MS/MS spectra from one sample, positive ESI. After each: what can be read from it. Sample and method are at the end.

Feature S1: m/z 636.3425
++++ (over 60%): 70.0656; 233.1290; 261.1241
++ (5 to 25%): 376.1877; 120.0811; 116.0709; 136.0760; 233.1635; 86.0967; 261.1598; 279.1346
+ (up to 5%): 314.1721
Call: Likely formula C34H45N5O7 ([M+H]+, ion C34H46N5O7+). Observed at 5.4 min.
Ranked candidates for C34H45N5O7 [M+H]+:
  CCC(C)C(NC(=O)C(N)Cc1ccccc1)C(=O)N1CCCC1C(=O)NC(Cc1ccc(O)cc1)C(=O)N1CCCC1C(=O)O (in silico), p=7%
  CC(C)CC(NC(=O)C(N)Cc1ccccc1)C(=O)N1CCCC1C(=O)NC(Cc1ccc(O)cc1)C(=O)N1CCCC1C(=O)O (in silico), p=3%
  something else, p=90%

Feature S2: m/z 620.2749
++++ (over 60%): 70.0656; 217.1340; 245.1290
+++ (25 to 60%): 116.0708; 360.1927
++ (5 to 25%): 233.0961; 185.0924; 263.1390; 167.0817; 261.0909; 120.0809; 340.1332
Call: Likely formula C29H41N5O8S ([M+H]+, ion C29H42N5O8S+). Likely class: Polypeptides. Observed at 5.4 min.
Ranked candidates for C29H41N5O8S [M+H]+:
  CSCCC(NC(=O)C(N)CCC(=O)O)C(=O)N1CCCC1C(=O)NC(Cc1ccccc1)C(=O)N1CCCC1C(=O)O (in silico), p=23%
  something else, p=77%

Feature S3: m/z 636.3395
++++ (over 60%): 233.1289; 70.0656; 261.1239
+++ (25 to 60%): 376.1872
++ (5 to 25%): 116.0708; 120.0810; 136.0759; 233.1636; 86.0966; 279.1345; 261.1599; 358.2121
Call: Likely formula C34H45N5O7 ([M+H]+, ion C34H46N5O7+). Observed at 5.4 min.
Ranked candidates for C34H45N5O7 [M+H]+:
  CCC(C)C(NC(=O)C(N)Cc1ccccc1)C(=O)N1CCCC1C(=O)NC(Cc1ccc(O)cc1)C(=O)N1CCCC1C(=O)O (in silico), p=7%
  CC(C)CC(NC(=O)C(N)Cc1ccccc1)C(=O)N1CCCC1C(=O)NC(Cc1ccc(O)cc1)C(=O)N1CCCC1C(=O)O (in silico), p=3%
  something else, p=90%

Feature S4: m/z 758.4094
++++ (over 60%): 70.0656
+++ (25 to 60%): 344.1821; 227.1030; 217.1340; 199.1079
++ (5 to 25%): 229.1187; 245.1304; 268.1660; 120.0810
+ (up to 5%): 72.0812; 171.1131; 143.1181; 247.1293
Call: Ion formula C37H56N7O10+; adduct and structure open. Likely class: Carboxylic acids and derivatives. Observed at 5.4 min.

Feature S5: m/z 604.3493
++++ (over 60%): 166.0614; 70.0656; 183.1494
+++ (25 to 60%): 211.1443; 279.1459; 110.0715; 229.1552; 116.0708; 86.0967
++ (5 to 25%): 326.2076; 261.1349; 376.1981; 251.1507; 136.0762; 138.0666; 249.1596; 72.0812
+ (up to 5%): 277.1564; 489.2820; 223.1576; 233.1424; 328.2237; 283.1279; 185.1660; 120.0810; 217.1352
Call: Likely formula C29H45N7O7 ([M+H]+, ion C29H46N7O7+). Likely class: Polypeptides. Observed at 5.4 min.

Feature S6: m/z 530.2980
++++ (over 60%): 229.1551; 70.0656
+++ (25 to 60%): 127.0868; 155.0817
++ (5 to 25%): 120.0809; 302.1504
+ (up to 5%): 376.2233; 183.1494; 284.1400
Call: Likely formula C27H39N5O6 ([M+H]+, ion C27H40N5O6+). Observed at 5.5 min.
Ranked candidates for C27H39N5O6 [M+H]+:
  CCC(C)C(NC(=O)C1CCCN1C(=O)C(Cc1ccccc1)NC(=O)C1CCCN1C(=O)CN)C(=O)O, p=49%
  CC(C)CC(NC(=O)C1CCCN1C(=O)C(Cc1ccccc1)NC(=O)C1CCCN1C(=O)CN)C(=O)O, p=21%
  something else, p=30%

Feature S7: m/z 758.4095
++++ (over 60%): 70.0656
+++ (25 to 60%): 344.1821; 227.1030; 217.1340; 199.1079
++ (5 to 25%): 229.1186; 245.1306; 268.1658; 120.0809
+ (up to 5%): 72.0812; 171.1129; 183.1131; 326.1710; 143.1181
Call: Ion formula C37H56N7O10+; adduct and structure open. Likely class: Carboxylic acids and derivatives. Observed at 5.5 min.

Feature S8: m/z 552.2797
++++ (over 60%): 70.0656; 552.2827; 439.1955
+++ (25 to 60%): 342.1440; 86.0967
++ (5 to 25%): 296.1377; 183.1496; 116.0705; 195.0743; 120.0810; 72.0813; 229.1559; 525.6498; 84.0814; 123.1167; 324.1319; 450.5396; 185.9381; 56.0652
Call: Likely formula C27H39N5O6 ([M+Na]+, ion C27H39N5NaO6+). Observed at 5.5 min.
Ranked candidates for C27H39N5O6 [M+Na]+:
  CCC(C)C(NC(=O)C1CCCN1C(=O)C(Cc1ccccc1)NC(=O)CNC(=O)C1CCCN1)C(=O)O (in silico), p=7%
  CCC(C)C(NC(=O)C1CCCN1C(=O)C(Cc1ccccc1)NC(=O)C1CCCN1C(=O)CN)C(=O)O, p=4%
  CC(C)CC(NC(=O)C1CCCN1C(=O)C(Cc1ccccc1)NC(=O)CNC(=O)C1CCCN1)C(=O)O (in silico), p=3%
  something else, p=86%

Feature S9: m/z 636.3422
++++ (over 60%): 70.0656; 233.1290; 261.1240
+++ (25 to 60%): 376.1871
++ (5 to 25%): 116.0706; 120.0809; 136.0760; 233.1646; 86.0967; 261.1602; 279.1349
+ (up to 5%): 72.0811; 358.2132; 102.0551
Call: Likely formula C34H45N5O7 ([M+H]+, ion C34H46N5O7+). Observed at 5.5 min.
Ranked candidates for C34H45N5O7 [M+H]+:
  CCC(C)C(NC(=O)C(N)Cc1ccccc1)C(=O)N1CCCC1C(=O)NC(Cc1ccc(O)cc1)C(=O)N1CCCC1C(=O)O (in silico), p=7%
  CC(C)CC(NC(=O)C(N)Cc1ccccc1)C(=O)N1CCCC1C(=O)NC(Cc1ccc(O)cc1)C(=O)N1CCCC1C(=O)O (in silico), p=3%
  something else, p=90%

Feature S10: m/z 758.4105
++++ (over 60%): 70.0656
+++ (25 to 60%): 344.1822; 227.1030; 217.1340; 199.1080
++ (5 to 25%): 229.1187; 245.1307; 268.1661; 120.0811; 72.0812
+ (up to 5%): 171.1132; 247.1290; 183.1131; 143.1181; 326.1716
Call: Ion formula C37H56N7O10+; adduct and structure open. Likely class: Carboxylic acids and derivatives. Observed at 5.6 min.

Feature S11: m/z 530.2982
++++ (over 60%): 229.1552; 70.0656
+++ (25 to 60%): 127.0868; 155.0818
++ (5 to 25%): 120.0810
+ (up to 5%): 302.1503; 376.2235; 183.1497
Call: Likely formula C27H39N5O6 ([M+H]+, ion C27H40N5O6+). Likely class: Polypeptides. Observed at 5.6 min.
Ranked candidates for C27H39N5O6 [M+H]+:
  CCC(C)C(NC(=O)C1CCCN1C(=O)C(Cc1ccccc1)NC(=O)C1CCCN1C(=O)CN)C(=O)O, p=49%
  CC(C)CC(NC(=O)C1CCCN1C(=O)C(Cc1ccccc1)NC(=O)C1CCCN1C(=O)CN)C(=O)O, p=21%
  something else, p=30%

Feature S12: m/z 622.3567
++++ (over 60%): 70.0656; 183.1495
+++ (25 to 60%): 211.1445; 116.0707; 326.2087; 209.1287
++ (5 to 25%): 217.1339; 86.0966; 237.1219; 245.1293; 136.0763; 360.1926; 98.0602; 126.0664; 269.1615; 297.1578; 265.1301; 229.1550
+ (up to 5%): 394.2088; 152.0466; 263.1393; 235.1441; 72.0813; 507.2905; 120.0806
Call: Ion formula C29H48N7O8+; adduct and structure open. Another ion of the same compound would help confirm this. Observed at 5.6 min.

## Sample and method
Organism: Eggerthella sp
Mass spectrometer: Q Exactive
Study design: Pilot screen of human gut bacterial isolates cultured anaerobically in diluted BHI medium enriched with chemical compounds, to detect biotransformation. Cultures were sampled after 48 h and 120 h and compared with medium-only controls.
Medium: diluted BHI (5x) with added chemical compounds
Extract: methanol-water (1:1)
Setting: anaerobic culture
Time: 48 h
Method: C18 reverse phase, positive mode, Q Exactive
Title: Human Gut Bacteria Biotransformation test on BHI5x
